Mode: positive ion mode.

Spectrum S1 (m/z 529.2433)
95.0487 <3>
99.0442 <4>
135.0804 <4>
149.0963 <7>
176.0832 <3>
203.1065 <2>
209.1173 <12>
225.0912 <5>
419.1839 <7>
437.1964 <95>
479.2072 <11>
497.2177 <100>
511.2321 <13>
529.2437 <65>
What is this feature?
Composition C29H37O9+; not identified further. Confidence 1.00. tR 400 s.
Peak assignments: 149.0963 C10H13O+; 209.1173 C12H17O3+; 225.0912 C15H13O2+; 437.1964 C26H29O6+; 479.2072 C28H31O7+; 497.2177 C28H33O8+; 511.2321 C29H35O8+; 529.2437 precursor

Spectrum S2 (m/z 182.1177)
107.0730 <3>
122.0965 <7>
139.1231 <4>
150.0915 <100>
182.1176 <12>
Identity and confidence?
C10H16NO2+; most likely C10H15NO2 as [M+H]+. No structure assigned. Confidence 0.93. tR 416 s.
Peak assignments: 122.0965 C8H12N+; 150.0915 C9H12NO+; 182.1176 precursor

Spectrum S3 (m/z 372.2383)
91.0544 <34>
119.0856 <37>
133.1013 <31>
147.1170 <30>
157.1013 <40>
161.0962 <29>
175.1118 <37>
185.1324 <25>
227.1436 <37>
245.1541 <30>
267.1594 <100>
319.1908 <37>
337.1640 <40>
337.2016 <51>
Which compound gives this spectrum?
C19H34NO6+; most likely C19H30O6 as [M+NH4]+. No structure assigned. Confidence 0.98. tR 425 s.
Peak assignments: 91.0544 C7H7+; 119.0856 C9H11+; 133.1013 C10H13+; 147.1170 C11H15+; 157.1013 C12H13+; 161.0962 C11H13O+; 175.1118 C12H15O+; 185.1324 C14H17+; 227.1436 C16H19O+; 245.1541 C16H21O2+; 267.1594 C15H23O4+; 319.1908 C19H27O4+; 337.2016 C19H29O5+

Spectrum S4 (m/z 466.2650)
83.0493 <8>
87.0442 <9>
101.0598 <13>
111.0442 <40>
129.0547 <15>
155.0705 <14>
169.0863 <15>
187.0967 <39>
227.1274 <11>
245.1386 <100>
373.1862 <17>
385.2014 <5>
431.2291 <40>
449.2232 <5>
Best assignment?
C21H40NO10+; most likely C21H36O10 as [M+NH4]+. No structure assigned. Confidence 0.93. tR 427 s.
Peak assignments: 83.0493 C5H7O+; 87.0442 C4H7O2+; 101.0598 C5H9O2+; 111.0442 C6H7O2+; 129.0547 C6H9O3+; 155.0705 C8H11O3+; 169.0863 C9H13O3+; 187.0967 C9H15O4+; 227.1274 C12H19O4+; 245.1386 C12H21O5+; 373.1862 C18H29O8+; 431.2291 C21H35O9+

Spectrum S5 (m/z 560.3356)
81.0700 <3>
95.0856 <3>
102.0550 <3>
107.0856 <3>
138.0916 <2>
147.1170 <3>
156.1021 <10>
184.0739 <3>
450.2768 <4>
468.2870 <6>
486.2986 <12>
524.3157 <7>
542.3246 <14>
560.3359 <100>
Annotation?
Best formula C28H50NO8P as [M+H]+; not identified further. tR 441 s.
Peak assignments: 81.0700 C6H9+; 95.0856 C7H11+; 102.0550 C4H8NO2+; 107.0856 C8H11+; 138.0916 C8H12NO+; 147.1170 C11H15+; 156.1021 C8H14NO2+; 184.0739 C5H15NO4P+; 450.2768 C25H41NO4P+; 468.2870 C25H43NO5P+; 486.2986 C25H45NO6P+; 542.3246 C28H49NO7P+; 560.3359 precursor

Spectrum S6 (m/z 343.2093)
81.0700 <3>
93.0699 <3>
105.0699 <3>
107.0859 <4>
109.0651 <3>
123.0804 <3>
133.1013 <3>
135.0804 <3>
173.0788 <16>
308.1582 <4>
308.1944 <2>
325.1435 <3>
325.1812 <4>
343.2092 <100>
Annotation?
C16H32NaO6+; most likely C16H32O6 as [M+Na]+. No structure assigned. This ion alone may not settle the call. Confidence 0.92. tR 446 s.
Peak assignments: 81.0700 C6H9+; 93.0699 C7H9+; 105.0699 C8H9+; 107.0859 C8H11+; 109.0651 C7H9O+; 123.0804 C8H11O+; 133.1013 C10H13+; 135.0804 C9H11O+; 173.0788 C6H14NaO4+; 343.2092 precursor

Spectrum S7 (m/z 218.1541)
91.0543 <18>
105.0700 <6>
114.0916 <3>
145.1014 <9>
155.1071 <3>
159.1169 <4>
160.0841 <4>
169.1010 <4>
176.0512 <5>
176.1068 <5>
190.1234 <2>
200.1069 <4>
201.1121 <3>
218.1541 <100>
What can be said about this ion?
Composition C14H20NO+; not identified further. Confidence 1.00. tR 450 s.
Peak assignments: 91.0543 C7H7+; 105.0700 C8H9+; 114.0916 C6H12NO+; 145.1014 C11H13+; 159.1169 C12H15+; 169.1010 C13H13+; 176.1068 C11H14NO+; 190.1234 C12H16NO+; 218.1541 precursor

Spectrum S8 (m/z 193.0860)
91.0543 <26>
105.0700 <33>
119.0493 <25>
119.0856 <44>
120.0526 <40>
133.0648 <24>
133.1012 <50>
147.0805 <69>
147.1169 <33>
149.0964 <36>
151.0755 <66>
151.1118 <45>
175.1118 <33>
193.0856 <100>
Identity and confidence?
Composition C11H13O3+; not identified further. Confidence 1.00. tR 466 s.
Peak assignments: 91.0543 C7H7+; 105.0700 C8H9+; 119.0493 C8H7O+; 119.0856 C9H11+; 133.0648 C9H9O+; 147.0805 C10H11O+; 149.0964 C10H13O+; 151.0755 C9H11O2+; 193.0856 precursor

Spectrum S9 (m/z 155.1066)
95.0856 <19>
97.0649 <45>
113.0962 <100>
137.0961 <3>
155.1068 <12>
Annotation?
Composition C9H15O2+; not identified further. Confidence 1.00. tR 468 s.
Peak assignments: 95.0856 C7H11+; 97.0649 C6H9O+; 113.0962 C7H13O+; 155.1068 precursor

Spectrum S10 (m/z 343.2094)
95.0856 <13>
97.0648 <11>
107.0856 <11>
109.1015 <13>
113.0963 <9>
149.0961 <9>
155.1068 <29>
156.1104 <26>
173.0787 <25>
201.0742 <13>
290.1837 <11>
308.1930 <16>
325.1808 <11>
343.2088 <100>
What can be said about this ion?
C16H32NaO6+; most likely C16H32O6 as [M+Na]+. No structure assigned. This ion alone may not settle the call. Confidence 0.92. tR 470 s.
Peak assignments: 95.0856 C7H11+; 97.0648 C6H9O+; 107.0856 C8H11+; 109.1015 C8H13+; 113.0963 C7H13O+; 149.0961 C10H13O+; 155.1068 C9H15O2+; 173.0787 C6H14NaO4+; 201.0742 C7H14NaO5+; 343.2088 precursor

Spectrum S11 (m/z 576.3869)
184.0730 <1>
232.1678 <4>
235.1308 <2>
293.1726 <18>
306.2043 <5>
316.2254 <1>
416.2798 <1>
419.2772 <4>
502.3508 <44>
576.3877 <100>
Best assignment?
C31H55NNaO7+; most likely C31H55NO7 as [M+Na]+. No structure assigned. Confidence 0.96. tR 473 s.
Peak assignments: 232.1678 C13H23NNaO+; 293.1726 C15H26NaO4+; 306.2043 C16H29NNaO3+; 419.2772 C23H40NaO5+; 502.3508 C28H49NNaO5+; 576.3877 precursor
Chance of each structure for C31H55NO7 [M+Na]+: CCC(=O)OC(CC(OC)C(C)CCC(OC(=O)C1CCCC1)C(C)C(OC)C(C)C=CN(C)C=O)C(C)C (0.06); CCC(=O)OC(CC(OC)C(C)CCC(OC(=O)C(C)C)C(C)C(OC)C(C)C=CN1CCCC1=O)C(C)C (0.04); other (0.90)

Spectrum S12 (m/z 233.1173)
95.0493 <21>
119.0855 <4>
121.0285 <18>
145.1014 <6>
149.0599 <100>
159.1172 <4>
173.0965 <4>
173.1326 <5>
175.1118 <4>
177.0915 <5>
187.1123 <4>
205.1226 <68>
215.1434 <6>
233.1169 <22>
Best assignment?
Composition C14H17O3+; not identified further. Confidence 1.00. tR 475 s.
Peak assignments: 95.0493 C6H7O+; 121.0285 C7H5O2+; 145.1014 C11H13+; 149.0599 C9H9O2+; 159.1172 C12H15+; 173.0965 C12H13O+; 177.0915 C11H13O2+; 205.1226 C13H17O2+; 233.1169 precursor

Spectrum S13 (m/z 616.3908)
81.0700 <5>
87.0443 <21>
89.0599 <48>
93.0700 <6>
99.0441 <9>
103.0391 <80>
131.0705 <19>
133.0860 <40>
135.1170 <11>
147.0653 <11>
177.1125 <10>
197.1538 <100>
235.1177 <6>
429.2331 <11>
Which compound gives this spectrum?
C28H58NO13+; most likely C28H54O13 as [M+NH4]+. No structure assigned. Confidence 0.96. tR 479 s.
Peak assignments: 81.0700 C6H9+; 87.0443 C4H7O2+; 89.0599 C4H9O2+; 93.0700 C7H9+; 99.0441 C5H7O2+; 103.0391 C4H7O3+; 131.0705 C6H11O3+; 133.0860 C6H13O3+; 135.1170 C10H15+; 147.0653 C6H11O4+; 177.1125 C8H17O4+; 197.1538 C12H21O2+; 235.1177 C10H19O6+; 429.2331 C18H37O11+

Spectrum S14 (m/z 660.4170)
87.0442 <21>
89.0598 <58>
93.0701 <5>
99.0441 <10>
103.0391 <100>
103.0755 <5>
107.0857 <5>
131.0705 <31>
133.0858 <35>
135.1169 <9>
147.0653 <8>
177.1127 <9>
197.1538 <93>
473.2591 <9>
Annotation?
C30H62NO14+; most likely C30H58O14 as [M+NH4]+. No structure assigned. Confidence 0.96. tR 482 s.
Peak assignments: 87.0442 C4H7O2+; 89.0598 C4H9O2+; 93.0701 C7H9+; 99.0441 C5H7O2+; 103.0391 C4H7O3+; 103.0755 C5H11O2+; 107.0857 C8H11+; 131.0705 C6H11O3+; 133.0858 C6H13O3+; 135.1169 C10H15+; 147.0653 C6H11O4+; 177.1127 C8H17O4+; 197.1538 C12H21O2+; 473.2591 C20H41O12+

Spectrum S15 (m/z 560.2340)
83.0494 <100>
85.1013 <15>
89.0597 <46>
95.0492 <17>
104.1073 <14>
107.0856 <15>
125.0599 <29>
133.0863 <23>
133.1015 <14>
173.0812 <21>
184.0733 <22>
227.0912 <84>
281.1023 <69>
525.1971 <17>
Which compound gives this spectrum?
Ion formula probably C25H38NO13+. Confidence 0.60. tR 486 s.
Peak assignments: 83.0494 C5H7O+; 85.1013 C6H13+; 89.0597 C4H9O2+; 95.0492 C6H7O+; 107.0856 C8H11+; 125.0599 C7H9O2+; 133.0863 C6H13O3+; 133.1015 C10H13+; 173.0812 C8H13O4+; 184.0733 C9H12O4+•; 227.0912 C11H15O5+; 281.1023 C14H17O6+; 525.1971 C25H33O12+

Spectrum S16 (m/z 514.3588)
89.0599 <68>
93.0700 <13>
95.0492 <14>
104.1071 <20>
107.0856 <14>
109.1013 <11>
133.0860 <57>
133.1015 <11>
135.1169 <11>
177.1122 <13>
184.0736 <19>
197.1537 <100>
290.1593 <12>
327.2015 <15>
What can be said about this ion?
Composition C24H52NO10+; not identified further. Confidence 0.93. tR 487 s.
Peak assignments: 89.0599 C4H9O2+; 93.0700 C7H9+; 95.0492 C6H7O+; 107.0856 C8H11+; 109.1013 C8H13+; 133.0860 C6H13O3+; 133.1015 C10H13+; 135.1169 C10H15+; 177.1122 C8H17O4+; 184.0736 C9H12O4+•; 197.1537 C12H21O2+; 327.2015 C14H31O8+

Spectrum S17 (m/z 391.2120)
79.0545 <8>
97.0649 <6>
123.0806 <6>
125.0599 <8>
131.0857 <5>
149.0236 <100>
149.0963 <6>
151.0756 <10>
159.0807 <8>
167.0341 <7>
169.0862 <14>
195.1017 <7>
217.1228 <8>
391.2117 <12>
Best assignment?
Composition C22H31O6+; not identified further. Confidence 0.94. tR 496 s.
Peak assignments: 79.0545 C6H7+; 97.0649 C6H9O+; 123.0806 C8H11O+; 125.0599 C7H9O2+; 131.0857 C10H11+; 149.0236 C8H5O3+; 149.0963 C10H13O+; 151.0756 C9H11O2+; 159.0807 C11H11O+; 167.0341 C8H7O4+; 169.0862 C9H13O3+; 195.1017 C11H15O3+; 217.1228 C14H17O2+; 391.2117 precursor

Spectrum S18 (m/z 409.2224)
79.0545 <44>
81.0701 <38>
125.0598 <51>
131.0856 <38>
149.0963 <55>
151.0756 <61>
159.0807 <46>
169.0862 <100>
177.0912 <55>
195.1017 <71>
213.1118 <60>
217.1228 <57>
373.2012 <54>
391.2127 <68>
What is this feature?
Composition C22H33O7+; not identified further. Confidence 1.00. tR 497 s.
Peak assignments: 79.0545 C6H7+; 81.0701 C6H9+; 125.0598 C7H9O2+; 131.0856 C10H11+; 149.0963 C10H13O+; 151.0756 C9H11O2+; 159.0807 C11H11O+; 169.0862 C9H13O3+; 177.0912 C11H13O2+; 195.1017 C11H15O3+; 213.1118 C11H17O4+; 217.1228 C14H17O2+; 373.2012 C22H29O5+; 391.2127 C22H31O6+

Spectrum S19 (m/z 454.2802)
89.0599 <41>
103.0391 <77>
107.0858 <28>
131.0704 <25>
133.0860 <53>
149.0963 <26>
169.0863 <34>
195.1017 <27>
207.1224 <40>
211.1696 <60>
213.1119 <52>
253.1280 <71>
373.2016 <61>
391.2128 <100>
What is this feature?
Composition C24H40NO7+; not identified further. Confidence 0.99. tR 497 s.
Peak assignments: 103.0391 C4H7O3+; 107.0858 C8H11+; 131.0704 C6H11O3+; 149.0963 C10H13O+; 169.0863 C9H13O3+; 195.1017 C11H15O3+; 207.1224 C9H19O5+; 211.1696 C13H23O2+; 213.1119 C11H17O4+; 253.1280 C10H21O7+; 373.2016 C22H29O5+; 391.2128 C22H31O6+

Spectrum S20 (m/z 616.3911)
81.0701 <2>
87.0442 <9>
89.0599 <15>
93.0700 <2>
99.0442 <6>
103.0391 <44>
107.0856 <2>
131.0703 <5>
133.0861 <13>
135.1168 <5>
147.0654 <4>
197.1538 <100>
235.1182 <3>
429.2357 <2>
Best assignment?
C28H58NO13+; most likely C28H54O13 as [M+NH4]+. No structure assigned. Confidence 0.98. tR 500 s.
Peak assignments: 87.0442 C4H7O2+; 89.0599 C4H9O2+; 99.0442 C5H7O2+; 103.0391 C4H7O3+; 131.0703 C6H11O3+; 133.0861 C6H13O3+; 135.1168 C10H15+; 147.0654 C6H11O4+; 197.1538 C12H21O2+

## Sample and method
Source given for the study: Ocean Environmental Samples
Acquired on: Q Exactive
Study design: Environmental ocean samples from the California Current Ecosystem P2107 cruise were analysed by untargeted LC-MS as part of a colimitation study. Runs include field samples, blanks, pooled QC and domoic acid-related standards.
Method: Q Exactive
Title: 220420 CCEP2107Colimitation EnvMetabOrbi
Keywords: Ocean
